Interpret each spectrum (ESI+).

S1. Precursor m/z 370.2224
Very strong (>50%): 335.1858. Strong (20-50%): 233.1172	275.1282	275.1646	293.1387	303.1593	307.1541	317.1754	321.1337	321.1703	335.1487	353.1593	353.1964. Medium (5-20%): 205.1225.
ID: Likely formula C19H28O6 ([M+NH4]+, ion C19H32NO6+). (p = 0.94). Elutes at 7.4 min.
Assigned peaks: 353.1964: C19H29O6+ (NH3 lost); 335.1858: C19H27O5+ (H2O + NH3 lost); 321.1703: C18H25O5+ (CH7NO lost); 317.1754: C19H25O4+ (2 H2O + NH3 lost); 303.1593: C18H23O4+ (CH9NO2 lost); 293.1387: C16H21O5+ (C3H11NO lost); 275.1646: C17H23O3+ (C2H9NO3 lost); 275.1282: C16H19O4+ (C3H13NO2 lost); 205.1225: C13H17O2+ (C6H15NO4 lost)

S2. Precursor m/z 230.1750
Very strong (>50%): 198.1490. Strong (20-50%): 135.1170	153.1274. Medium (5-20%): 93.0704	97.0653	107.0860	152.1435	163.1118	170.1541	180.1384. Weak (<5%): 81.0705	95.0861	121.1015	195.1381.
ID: Likely formula C12H23NO3 ([M+H]+, ion C12H24NO3+). (p = 1.00). Elutes at 7.4 min.
Assigned peaks: 198.1490: C11H20NO2+ (CH4O lost); 180.1384: C11H18NO+ (CH6O2 lost); 170.1541: C10H20NO+ (C2H4O2 lost); 163.1118: C11H15O+ (CH9NO2 lost); 153.1274: C10H17O+ (C2H7NO2 lost); 152.1435: C10H18N+ (C2H6O3 lost); 135.1170: C10H15+ (C2H9NO3 lost); 121.1015: C9H13+ (C3H11NO3 lost); 107.0860: C8H11+ (C4H13NO3 lost); 97.0653: C6H9O+ (C6H15NO2 lost); 95.0861: C7H11+ (C5H13NO3 lost); 93.0704: C7H9+ (C5H15NO3 lost); 81.0705: C6H9+ (C6H15NO3 lost)

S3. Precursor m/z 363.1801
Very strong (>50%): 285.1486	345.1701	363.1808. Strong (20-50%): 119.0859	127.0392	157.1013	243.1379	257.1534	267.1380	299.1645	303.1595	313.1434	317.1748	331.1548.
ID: Composition C20H27O6+; not identified further. (p = 1.00). Elutes at 7.5 min.
Assigned peaks: 363.1808: C20H27O6+ precursor; 345.1701: C20H25O5+ (H2O lost); 331.1548: C19H23O5+ (CH4O lost); 303.1595: C18H23O4+ (C2H4O2 lost); 299.1645: C19H23O3+ (CH2O2 + H2O lost); 285.1486: C18H21O3+ (C2H6O3 lost); 157.1013: C12H13+; 127.0392: C6H7O3+; 119.0859: C9H11+

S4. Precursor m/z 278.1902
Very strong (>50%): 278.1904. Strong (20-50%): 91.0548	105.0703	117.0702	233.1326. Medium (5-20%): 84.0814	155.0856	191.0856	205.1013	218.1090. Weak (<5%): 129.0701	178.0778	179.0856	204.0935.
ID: C20H23N, seen as [M+H]+. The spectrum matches Amitriptyline, c1ccc2c(c1)CCc1ccccc1C2=CCCN(C)C (MSI level 2). Regioisomers cannot be ruled out by MS2. Elutes at 7.5 min.
Assigned peaks: 278.1904: C20H24N+ precursor; 233.1326: C18H17+ (C2H7N lost); 218.1090: C17H14+•; 205.1013: C16H13+ from *C=C1c2ccccc2CCc2ccccc21; 191.0856: C15H11+ (C5H13N lost); 179.0856: C14H11+ (C6H13N lost); 155.0856: C12H11+ (C8H13N lost); 129.0701: C10H9+ (C10H15N lost); 117.0702: C9H9+ (C11H15N lost); 105.0703: C8H9+ (C12H15N lost); 91.0548: C7H7+ benzyl/tropylium; 84.0814: C5H10N+ (C15H14 lost)

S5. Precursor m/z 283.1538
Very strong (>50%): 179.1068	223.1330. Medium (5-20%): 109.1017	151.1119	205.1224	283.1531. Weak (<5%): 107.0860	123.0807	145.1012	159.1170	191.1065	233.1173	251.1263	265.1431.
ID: Likely formula C15H22O5 ([M+H]+, ion C15H23O5+). (p = 0.95). Elutes at 7.5 min.
Assigned peaks: 283.1531: C15H23O5+ precursor; 233.1173: C14H17O3+ (CH6O2 lost); 223.1330: C13H19O3+ (C2H4O2 lost); 205.1224: C13H17O2+ (C2H6O3 lost); 179.1068: C11H15O2+ (C4H8O3 lost); 151.1119: C10H15O+ (C5H8O4 lost); 109.1017: C8H13+ (C7H10O5 lost)

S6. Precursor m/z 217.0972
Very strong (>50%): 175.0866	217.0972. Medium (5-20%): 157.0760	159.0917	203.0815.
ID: Likely formula C12H12N2O2 ([M+H]+, ion C12H13N2O2+). Class: Diazanaphthalenes. (p = 0.99). Elutes at 7.5 min.
Assigned peaks: 217.0972: C12H13N2O2+ precursor; 203.0815: C11H11N2O2+ (CH2 lost); 175.0866: C10H11N2O+ (C2H2O lost); 159.0917: C10H11N2+ (C2H2O2 lost); 157.0760: C10H9N2+ (C2H4O2 lost)

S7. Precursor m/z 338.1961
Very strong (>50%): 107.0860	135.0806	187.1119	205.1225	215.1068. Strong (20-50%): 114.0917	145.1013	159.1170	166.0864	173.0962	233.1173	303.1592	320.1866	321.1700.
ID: Composition C18H28NO5+; not identified further. (p = 0.99). Elutes at 7.5 min.
Assigned peaks: 321.1700: C18H25O5+ (NH3 lost); 320.1866: C18H26NO4+ (H2O lost); 303.1592: C18H23O4+ (H2O + NH3 lost); 233.1173: C14H17O3+ (C4H11NO2 lost); 205.1225: C13H17O2+ (C5H11NO3 lost); 187.1119: C13H15O+ (C5H13NO4 lost); 173.0962: C12H13O+ (C6H15NO4 lost); 166.0864: C9H12NO2+ (C9H16O3 lost); 159.1170: C12H15+ (C6H13NO5 lost); 135.0806: C9H11O+; 114.0917: C6H12NO+; 107.0860: C8H11+

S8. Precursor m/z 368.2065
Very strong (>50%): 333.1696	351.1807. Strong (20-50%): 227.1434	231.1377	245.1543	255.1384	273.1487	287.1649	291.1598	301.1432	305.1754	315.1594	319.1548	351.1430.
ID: Likely formula C19H26O6 ([M+NH4]+, ion C19H30NO6+). (p = 0.98). Elutes at 7.5 min.
Assigned peaks: 351.1807: C19H27O6+ (NH3 lost); 319.1548: C18H23O5+ (CH7NO lost); 315.1594: C19H23O4+ (2 H2O + NH3 lost); 305.1754: C18H25O4+ (CH5NO2 lost); 291.1598: C17H23O4+ (C2H7NO2 lost); 287.1649: C18H23O3+ (CH7NO3 lost); 273.1487: C17H21O3+ (C2H9NO3 lost); 255.1384: C17H19O2+ (C2H11NO4 lost); 245.1543: C16H21O2+ (C3H9NO4 lost); 227.1434: C16H19O+ (C3H11NO5 lost)

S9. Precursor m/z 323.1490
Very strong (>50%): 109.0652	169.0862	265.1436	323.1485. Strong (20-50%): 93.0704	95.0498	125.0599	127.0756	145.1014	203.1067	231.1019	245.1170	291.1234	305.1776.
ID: Likely formula C17H22O6 ([M+H]+, ion C17H23O6+). (p = 0.83). Elutes at 7.6 min.
Assigned peaks: 323.1485: C17H23O6+ precursor; 291.1234: C16H19O5+ (CH4O lost); 265.1436: C15H21O4+ (C2H2O2 lost); 231.1019: C14H15O3+ (C3H8O3 lost); 203.1067: C13H15O2+ (C4H8O4 lost); 169.0862: C9H13O3+ (C8H10O3 lost); 127.0756: C7H11O2+ (C10H12O4 lost); 125.0599: C7H9O2+ (C10H14O4 lost); 109.0652: C7H9O+; 95.0498: C6H7O+; 93.0704: C7H9+

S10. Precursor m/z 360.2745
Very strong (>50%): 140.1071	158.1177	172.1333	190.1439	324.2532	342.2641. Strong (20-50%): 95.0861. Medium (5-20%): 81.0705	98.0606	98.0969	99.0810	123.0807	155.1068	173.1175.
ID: Likely formula C19H37NO5 ([M+H]+, ion C19H38NO5+). (p = 0.98). Elutes at 7.6 min.
Assigned peaks: 342.2641: C19H36NO4+ (H2O lost); 190.1439: C9H20NO3+ (C10H18O2 lost); 173.1175: C9H17O3+ (C10H21NO2 lost); 172.1333: C9H18NO2+ (C10H20O3 lost); 158.1177: C8H16NO2+; 155.1068: C9H15O2+; 140.1071: C8H14NO+; 123.0807: C8H11O+; 99.0810: C6H11O+; 98.0969: C6H12N+; 98.0606: C5H8NO+; 95.0861: C7H11+; 81.0705: C6H9+

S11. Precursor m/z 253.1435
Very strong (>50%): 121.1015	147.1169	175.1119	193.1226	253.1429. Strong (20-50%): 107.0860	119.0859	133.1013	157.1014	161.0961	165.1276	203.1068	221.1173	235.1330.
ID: Likely formula C14H20O4 ([M+H]+, ion C14H21O4+). (p = 0.85). Elutes at 7.6 min.
Assigned peaks: 253.1429: C14H21O4+ precursor; 235.1330: C14H19O3+ (H2O lost); 221.1173: C13H17O3+ (CH4O lost); 203.1068: C13H15O2+ (CH6O2 lost); 193.1226: C12H17O2+ (C2H4O2 lost); 175.1119: C12H15O+ (C2H6O3 lost); 165.1276: C11H17O+ (C3H4O3 lost); 161.0961: C11H13O+ (C3H8O3 lost); 157.1014: C12H13+ (C2H8O4 lost); 147.1169: C11H15+ (C3H6O4 lost); 121.1015: C9H13+ (C5H8O4 lost); 119.0859: C9H11+ (C5H10O4 lost); 107.0860: C8H11+ (C6H10O4 lost)

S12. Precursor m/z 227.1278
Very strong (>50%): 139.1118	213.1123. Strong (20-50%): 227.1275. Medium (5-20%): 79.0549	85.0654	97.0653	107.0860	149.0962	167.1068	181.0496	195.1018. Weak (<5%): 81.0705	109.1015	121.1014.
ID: Likely formula C12H18O4 ([M+H]+, ion C12H19O4+). (p = 0.92). Elutes at 7.6 min.
Possible structures for C12H18O4 [M+H]+ (probability): dimethyl bicyclo[3.2.1]octane-1,5-dicarboxylate, COC(=O)C12CCCC(C(=O)OC)(CC1)C2 9%; COC(=O)C12CCC(C)(COC1=O)C2(C)C (in silico) 5%; dimethyl bicyclo[2.2.2]octane-1,4-dicarboxylate, COC(=O)C12CCC(C(=O)OC)(CC1)CC2 4%; none of these 82%
Assigned peaks: 227.1275: C12H19O4+ precursor; 213.1123: C11H17O4+ (CH2 lost); 195.1018: C11H15O3+ (CH4O lost); 167.1068: C10H15O2+ (C2H4O2 lost); 149.0962: C10H13O+ (C2H6O3 lost); 139.1118: C9H15O+ (C3H4O3 lost); 121.1014: C9H13+ (C3H6O4 lost); 107.0860: C8H11+ (C4H8O4 lost); 97.0653: C6H9O+ (C6H10O3 lost); 85.0654: C5H9O+ (C7H10O3 lost); 81.0705: C6H9+ (C6H10O4 lost); 79.0549: C6H7+ (C6H12O4 lost)

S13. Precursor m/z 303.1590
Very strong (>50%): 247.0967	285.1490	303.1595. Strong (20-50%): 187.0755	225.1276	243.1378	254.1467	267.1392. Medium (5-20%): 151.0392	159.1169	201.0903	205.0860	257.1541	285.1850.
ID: Composition C18H23O4+; not identified further. (p = 1.00). Elutes at 7.6 min.
Assigned peaks: 303.1595: C18H23O4+ precursor; 285.1490: C18H21O3+ (H2O lost); 267.1392: C18H19O2+ (2 H2O lost); 257.1541: C17H21O2+ (CH2O2 lost); 247.0967: C14H15O4+ (C4H8 lost); 225.1276: C16H17O+ (C2H6O3 lost); 205.0860: C12H13O3+ (C6H10O lost); 187.0755: C12H11O2+ (C6H12O2 lost); 159.1169: C12H15+ (C6H8O4 lost); 151.0392: C8H7O3+ (C10H16O lost)

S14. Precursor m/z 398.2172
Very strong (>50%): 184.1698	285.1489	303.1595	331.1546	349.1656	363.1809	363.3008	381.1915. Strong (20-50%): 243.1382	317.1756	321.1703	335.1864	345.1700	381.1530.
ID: Composition C20H32NO7+; not identified further. (p = 1.00). Elutes at 7.6 min.
Assigned peaks: 381.1915: C20H29O7+ (NH3 lost); 363.1809: C20H27O6+ (H2O + NH3 lost); 349.1656: C19H25O6+ (CH7NO lost); 345.1700: C20H25O5+ (2 H2O + NH3 lost); 335.1864: C19H27O5+ (CH5NO2 lost); 331.1546: C19H23O5+ (CH9NO2 lost); 321.1703: C18H25O5+ (C2H7NO2 lost); 317.1756: C19H25O4+ (CH7NO3 lost); 303.1595: C18H23O4+ (C2H9NO3 lost); 285.1489: C18H21O3+ (C2H11NO4 lost); 184.1698: C11H22NO+

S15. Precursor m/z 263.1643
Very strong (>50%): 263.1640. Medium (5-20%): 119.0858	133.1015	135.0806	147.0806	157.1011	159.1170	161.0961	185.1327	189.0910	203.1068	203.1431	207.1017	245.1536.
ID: Composition C16H23O3+; not identified further. (p = 1.00). Elutes at 7.6 min.
Assigned peaks: 263.1640: C16H23O3+ precursor; 245.1536: C16H21O2+ (H2O lost); 207.1017: C12H15O3+ (C4H8 lost); 203.1431: C14H19O+ (C2H4O2 lost); 203.1068: C13H15O2+ (C3H8O lost); 189.0910: C12H13O2+ (C4H10O lost); 185.1327: C14H17+ (C2H6O3 lost); 161.0961: C11H13O+ (C5H10O2 lost); 159.1170: C12H15+ (C4H8O3 lost); 157.1011: C12H13+ (C4H10O3 lost); 147.0806: C10H11O+ (C6H12O2 lost); 135.0806: C9H11O+ (C7H12O2 lost); 119.0858: C9H11+ (C7H12O3 lost)

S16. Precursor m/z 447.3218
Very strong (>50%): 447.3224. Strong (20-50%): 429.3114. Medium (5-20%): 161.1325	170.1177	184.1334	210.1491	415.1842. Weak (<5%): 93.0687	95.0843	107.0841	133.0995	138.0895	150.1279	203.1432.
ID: Composition C26H43N2O4+; not identified further. (p = 1.00). Elutes at 7.6 min.
Assigned peaks: 447.3224: C26H43N2O4+ precursor; 429.3114: C26H41N2O3+ (H2O lost); 210.1491: C12H20NO2+; 203.1432: C14H19O+; 184.1334: C10H18NO2+; 170.1177: C9H16NO2+; 161.1325: C12H17+; 150.1279: C10H16N+

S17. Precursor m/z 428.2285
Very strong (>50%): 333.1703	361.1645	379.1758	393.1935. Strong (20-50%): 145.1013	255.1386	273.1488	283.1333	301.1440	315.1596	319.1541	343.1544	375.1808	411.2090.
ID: Likely formula C21H30O8 ([M+NH4]+, ion C21H34NO8+). (p = 0.94). Elutes at 7.7 min.
Assigned peaks: 393.1935: C21H29O7+ (H2O + NH3 lost); 379.1758: C20H27O7+ (CH7NO lost); 375.1808: C21H27O6+ (2 H2O + NH3 lost); 343.1544: C20H23O5+ (CH11NO3 lost); 333.1703: C19H25O5+ (C2H9NO3 lost); 319.1541: C18H23O5+ (C3H11NO3 lost); 315.1596: C19H23O4+ (C2H11NO4 lost); 301.1440: C18H21O4+ (C3H13NO4 lost); 283.1333: C18H19O3+ (C3H15NO5 lost)

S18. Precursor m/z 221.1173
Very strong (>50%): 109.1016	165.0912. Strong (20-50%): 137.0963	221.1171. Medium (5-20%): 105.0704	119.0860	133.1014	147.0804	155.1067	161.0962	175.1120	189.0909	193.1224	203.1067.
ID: Composition C13H17O3+; not identified further. (p = 1.00). Elutes at 7.7 min.
Assigned peaks: 221.1171: C13H17O3+ precursor; 203.1067: C13H15O2+ (H2O lost); 193.1224: C12H17O2+ (CO lost); 189.0909: C12H13O2+ (CH4O lost); 175.1120: C12H15O+ (CH2O2 lost); 165.0912: C10H13O2+ (C3H4O lost); 161.0962: C11H13O+ (C2H4O2 lost); 155.1067: C9H15O2+ (C4H2O lost); 147.0804: C10H11O+ (C3H6O2 lost); 137.0963: C9H13O+ (C4H4O2 lost); 119.0860: C9H11+ (C4H6O3 lost); 109.1016: C8H13+ (C5H4O3 lost); 105.0704: C8H9+ (C5H8O3 lost)

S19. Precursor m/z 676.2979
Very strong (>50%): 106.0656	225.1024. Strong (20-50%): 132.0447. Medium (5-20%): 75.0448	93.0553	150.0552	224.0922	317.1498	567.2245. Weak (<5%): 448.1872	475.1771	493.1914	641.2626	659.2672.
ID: Likely formula C35H38N4O9 ([M+NH4]+, ion C35H42N5O9+). (p = 0.94). Elutes at 7.7 min.
Possible structures for C35H38N4O9 [M+NH4]+ (probability): O=C(Nc1ccc(Cc2ccc(NC(=O)OCC(O)CO)cc2)cc1)Nc1ccc(Cc2ccc(NC(=O)OCC(O)CO)cc2)cc1 (in silico) 20%; none of these 80%
Assigned peaks: 567.2245: C32H31N4O6+ (C3H11NO3 lost); 225.1024: C14H13N2O+; 224.0922: C11H14NO4+; 150.0552: C8H8NO2+; 132.0447: C8H6NO+; 106.0656: C7H8N+; 93.0553: C3H9O3+; 75.0448: C3H7O2+

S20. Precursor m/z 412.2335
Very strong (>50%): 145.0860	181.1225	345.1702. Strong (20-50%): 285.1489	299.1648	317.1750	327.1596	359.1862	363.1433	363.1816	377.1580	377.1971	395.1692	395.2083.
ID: Likely formula C21H30O7 ([M+NH4]+, ion C21H34NO7+). (p = 0.94). Elutes at 7.8 min.
Assigned peaks: 395.2083: C21H31O7+ (NH3 lost); 377.1971: C21H29O6+ (H2O + NH3 lost); 363.1816: C20H27O6+ (CH7NO lost); 359.1862: C21H27O5+ (2 H2O + NH3 lost); 345.1702: C20H25O5+ (CH9NO2 lost); 327.1596: C20H23O4+ (CH11NO3 lost); 317.1750: C19H25O4+ (C2H9NO3 lost); 299.1648: C19H23O3+ (C2H11NO4 lost); 285.1489: C18H21O3+ (C3H13NO4 lost); 181.1225: C11H17O2+

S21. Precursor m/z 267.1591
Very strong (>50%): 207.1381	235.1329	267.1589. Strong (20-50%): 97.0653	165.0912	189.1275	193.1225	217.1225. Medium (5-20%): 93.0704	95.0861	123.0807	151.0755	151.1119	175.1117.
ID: Composition C15H23O4+; not identified further. (p = 1.00). Elutes at 7.8 min.
Assigned peaks: 267.1589: C15H23O4+ precursor; 235.1329: C14H19O3+ (CH4O lost); 217.1225: C14H17O2+ (CH6O2 lost); 207.1381: C13H19O2+ (C2H4O2 lost); 193.1225: C12H17O2+ (C3H6O2 lost); 189.1275: C13H17O+ (C2H6O3 lost); 175.1117: C12H15O+ (C3H8O3 lost); 165.0912: C10H13O2+ (C5H10O2 lost); 151.1119: C10H15O+ (C5H8O3 lost); 151.0755: C9H11O2+ (C6H12O2 lost); 123.0807: C8H11O+ (C7H12O3 lost); 97.0653: C6H9O+ (C9H14O3 lost); 95.0861: C7H11+ (C8H12O4 lost); 93.0704: C7H9+ (C8H14O4 lost)

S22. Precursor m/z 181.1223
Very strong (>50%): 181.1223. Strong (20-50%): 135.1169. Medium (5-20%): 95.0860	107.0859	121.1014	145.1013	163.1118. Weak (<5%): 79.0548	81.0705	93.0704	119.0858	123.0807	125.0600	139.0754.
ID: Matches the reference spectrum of Dihydroactinidiolide. Formula C11H16O2, ion [M+H]+, structure CC1(C)CCCC2(C)OC(=O)C=C12. May be an in-source fragment of S20. Elutes at 7.8 min.
Assigned peaks: 181.1223: C11H17O2+ precursor; 163.1118: C11H15O+ (H2O lost); 139.0754: C8H11O2+ (C3H6 lost); 135.1169: C10H15+ (CH2O2 lost); 125.0600: C7H9O2+ (C4H8 lost); 123.0807: C8H11O+ (C3H6O lost); 121.1014: C9H13+ (C2H4O2 lost); 119.0858: C9H11+ (C2H6O2 lost); 107.0859: C8H11+ (C3H6O2 lost); 95.0860: C7H11+ (C4H6O2 lost); 93.0704: C7H9+ (C4H8O2 lost); 81.0705: C6H9+ (C5H8O2 lost); 79.0548: C6H7+ (C5H10O2 lost)

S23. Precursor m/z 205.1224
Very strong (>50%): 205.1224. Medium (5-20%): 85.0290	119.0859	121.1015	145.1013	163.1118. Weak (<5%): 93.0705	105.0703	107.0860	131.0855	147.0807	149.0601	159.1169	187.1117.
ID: Composition C13H17O2+; not identified further. (p = 1.00). Elutes at 7.9 min.
Assigned peaks: 205.1224: C13H17O2+ precursor; 187.1117: C13H15O+ (H2O lost); 163.1118: C11H15O+ (C2H2O lost); 159.1169: C12H15+ (CH2O2 lost); 149.0601: C9H9O2+ (C4H8 lost); 147.0807: C10H11O+ (C3H6O lost); 131.0855: C10H11+ (C3H6O2 lost); 121.1015: C9H13+ (C4H4O2 lost); 119.0859: C9H11+ (C4H6O2 lost); 107.0860: C8H11+ (C5H6O2 lost); 105.0703: C8H9+ (C5H8O2 lost); 93.0705: C7H9+ (C6H8O2 lost); 85.0290: C4H5O2+ (C9H12 lost)

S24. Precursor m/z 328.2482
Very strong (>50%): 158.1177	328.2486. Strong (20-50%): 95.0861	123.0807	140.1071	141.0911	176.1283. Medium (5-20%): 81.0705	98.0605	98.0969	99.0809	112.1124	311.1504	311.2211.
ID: Level 3: C18H33NO4 | [M+H]+ | CC(C)CC1NC(=O)CCCCCCCC(C)OC(=O)CC1O or isomer. Elutes at 7.9 min.
Assigned peaks: 328.2486: C18H34NO4+ precursor; 176.1283: C8H18NO3+ (C10H16O lost); 158.1177: C8H16NO2+ (C10H18O2 lost); 140.1071: C8H14NO+ (C10H20O3 lost); 123.0807: C8H11O+; 112.1124: C7H14N+

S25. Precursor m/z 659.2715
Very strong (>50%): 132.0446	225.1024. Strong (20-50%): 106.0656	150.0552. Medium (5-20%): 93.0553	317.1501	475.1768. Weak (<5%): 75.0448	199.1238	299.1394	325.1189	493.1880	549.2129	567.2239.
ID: Likely formula C35H38N4O9 ([M+H]+, ion C35H39N4O9+). (p = 0.92). Elutes at 7.9 min.
Possible structures for C35H38N4O9 [M+H]+ (probability): O=C(Nc1ccc(Cc2ccc(NC(=O)OCC(O)CO)cc2)cc1)Nc1ccc(Cc2ccc(NC(=O)OCC(O)CO)cc2)cc1 (in silico) 20%; none of these 80%
Assigned peaks: 475.1768: C28H27O7+ (C7H12N4O2 lost); 317.1501: C17H21N2O4+; 299.1394: C17H19N2O3+; 225.1024: C14H13N2O+; 150.0552: C8H8NO2+; 132.0446: C8H6NO+; 106.0656: C7H8N+; 93.0553: C3H9O3+; 75.0448: C3H7O2+

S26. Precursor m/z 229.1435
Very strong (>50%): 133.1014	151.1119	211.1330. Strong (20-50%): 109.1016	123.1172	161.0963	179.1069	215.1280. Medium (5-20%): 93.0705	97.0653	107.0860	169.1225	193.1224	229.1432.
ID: Likely formula C12H20O4 ([M+H]+, ion C12H21O4+). (p = 0.99). Elutes at 7.9 min.
Assigned peaks: 229.1432: C12H21O4+ precursor; 215.1280: C11H19O4+ (CH2 lost); 211.1330: C12H19O3+ (H2O lost); 193.1224: C12H17O2+ (2 H2O lost); 179.1069: C11H15O2+ (CH6O2 lost); 169.1225: C10H17O2+ (C2H4O2 lost); 161.0963: C11H13O+ (CH8O3 lost); 151.1119: C10H15O+ (C2H6O3 lost); 123.1172: C9H15+ (C3H6O4 lost); 109.1016: C8H13+ (C4H8O4 lost); 107.0860: C8H11+ (C4H10O4 lost); 97.0653: C6H9O+ (C6H12O3 lost); 93.0705: C7H9+ (C5H12O4 lost)

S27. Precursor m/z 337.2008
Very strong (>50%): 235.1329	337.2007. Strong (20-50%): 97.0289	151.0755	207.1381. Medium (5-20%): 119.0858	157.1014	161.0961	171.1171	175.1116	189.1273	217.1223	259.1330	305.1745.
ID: Composition C19H29O5+; not identified further. (p = 0.99). Elutes at 7.9 min.
Assigned peaks: 337.2007: C19H29O5+ precursor; 259.1330: C16H19O3+ (C3H10O2 lost); 235.1329: C14H19O3+ (C5H10O2 lost); 217.1223: C14H17O2+ (C5H12O3 lost); 207.1381: C13H19O2+ (C6H10O3 lost); 189.1273: C13H17O+ (C6H12O4 lost); 175.1116: C12H15O+ (C7H14O4 lost); 171.1171: C13H15+ (C6H14O5 lost); 161.0961: C11H13O+ (C8H16O4 lost); 157.1014: C12H13+ (C7H16O5 lost); 151.0755: C9H11O2+ (C10H18O3 lost); 119.0858: C9H11+; 97.0289: C5H5O2+

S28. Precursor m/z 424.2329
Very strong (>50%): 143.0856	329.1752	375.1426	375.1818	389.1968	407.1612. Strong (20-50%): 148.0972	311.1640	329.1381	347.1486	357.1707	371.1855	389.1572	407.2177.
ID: Composition C22H34NO7+; not identified further. (p = 1.00). Elutes at 8.0 min.
Assigned peaks: 389.1968: C22H29O6+ (H2O + NH3 lost); 375.1818: C21H27O6+ (CH7NO lost); 371.1855: C22H27O5+ (2 H2O + NH3 lost); 357.1707: C21H25O5+ (CH9NO2 lost); 329.1752: C20H25O4+ (C2H9NO3 lost); 143.0856: C11H11+

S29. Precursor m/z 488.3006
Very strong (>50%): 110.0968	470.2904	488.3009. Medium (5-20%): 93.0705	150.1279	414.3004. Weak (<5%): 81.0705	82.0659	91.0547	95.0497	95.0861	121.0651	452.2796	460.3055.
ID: Composition C28H42NO6+; not identified further. (p = 0.99). Elutes at 8.0 min.
Assigned peaks: 488.3009: C28H42NO6+ precursor; 470.2904: C28H40NO5+ (H2O lost); 414.3004: C26H40NO3+ (C2H2O3 lost); 150.1279: C10H16N+; 121.0651: C8H9O+; 110.0968: C7H12N+; 95.0497: C6H7O+; 93.0705: C7H9+; 81.0705: C6H9+

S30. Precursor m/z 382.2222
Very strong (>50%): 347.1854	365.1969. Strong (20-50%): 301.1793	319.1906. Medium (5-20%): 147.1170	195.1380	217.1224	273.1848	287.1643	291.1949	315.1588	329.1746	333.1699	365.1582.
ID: Likely formula C20H28O6 ([M+NH4]+, ion C20H32NO6+). (p = 0.99). Elutes at 8.0 min.
Assigned peaks: 365.1969: C20H29O6+ (NH3 lost); 347.1854: C20H27O5+ (H2O + NH3 lost); 333.1699: C19H25O5+ (CH7NO lost); 319.1906: C19H27O4+ (CH5NO2 lost); 287.1643: C18H23O3+ (C2H9NO3 lost); 217.1224: C14H17O2+ (C6H15NO4 lost); 195.1380: C12H19O2+ (C8H13NO4 lost); 147.1170: C11H15+

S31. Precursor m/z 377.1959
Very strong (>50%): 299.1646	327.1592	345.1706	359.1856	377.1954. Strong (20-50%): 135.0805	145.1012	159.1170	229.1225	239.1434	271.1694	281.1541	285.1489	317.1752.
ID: Composition C21H29O6+; not identified further. (p = 1.00). Elutes at 8.0 min.
Assigned peaks: 377.1954: C21H29O6+ precursor; 359.1856: C21H27O5+ (H2O lost); 345.1706: C20H25O5+ (CH4O lost); 327.1592: C20H23O4+ (CH6O2 lost); 317.1752: C19H25O4+ (C2H4O2 lost); 299.1646: C19H23O3+ (C2H6O3 lost); 285.1489: C18H21O3+ (C3H8O3 lost); 281.1541: C19H21O2+ (C2H8O4 lost); 271.1694: C18H23O2+ (C3H6O4 lost); 239.1434: C17H19O+ (C4H10O5 lost); 229.1225: C15H17O2+ (C6H12O4 lost); 159.1170: C12H15+; 135.0805: C9H11O+

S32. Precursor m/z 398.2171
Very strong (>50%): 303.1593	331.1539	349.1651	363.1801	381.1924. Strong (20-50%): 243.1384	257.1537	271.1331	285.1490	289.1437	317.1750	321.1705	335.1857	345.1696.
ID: Likely formula C20H28O7 ([M+NH4]+, ion C20H32NO7+). (p = 0.91). Elutes at 8.0 min.
Assigned peaks: 381.1924: C20H29O7+ (NH3 lost); 349.1651: C19H25O6+ (CH7NO lost); 335.1857: C19H27O5+ (CH5NO2 lost); 321.1705: C18H25O5+ (C2H7NO2 lost); 317.1750: C19H25O4+ (CH7NO3 lost); 303.1593: C18H23O4+ (C2H9NO3 lost); 289.1437: C17H21O4+ (C3H11NO3 lost); 285.1490: C18H21O3+ (C2H11NO4 lost); 271.1331: C17H19O3+ (C3H13NO4 lost); 257.1537: C17H21O2+ (C3H11NO5 lost)

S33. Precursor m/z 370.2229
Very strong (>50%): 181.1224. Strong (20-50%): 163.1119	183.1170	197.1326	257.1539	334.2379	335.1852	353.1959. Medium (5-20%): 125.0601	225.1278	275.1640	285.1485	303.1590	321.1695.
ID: Likely formula C19H28O6 ([M+NH4]+, ion C19H32NO6+). (p = 0.96). Elutes at 8.1 min.
Assigned peaks: 257.1539: C17H21O2+ (C2H11NO4 lost); 225.1278: C16H17O+ (C3H15NO5 lost); 197.1326: C15H17+ (C4H15NO6 lost); 183.1170: C14H15+ (C5H17NO6 lost); 181.1224: C11H17O2+ (C8H15NO4 lost); 163.1119: C11H15O+; 125.0601: C7H9O2+

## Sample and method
Source given for the study: environmental samples
Acquired on: Q Exactive
Preparation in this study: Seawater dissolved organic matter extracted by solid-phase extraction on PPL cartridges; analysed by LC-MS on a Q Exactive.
Extract: solid-phase extraction, PPL cartridge
Setting: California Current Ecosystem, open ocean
Material: seawater dissolved organic matter
Study: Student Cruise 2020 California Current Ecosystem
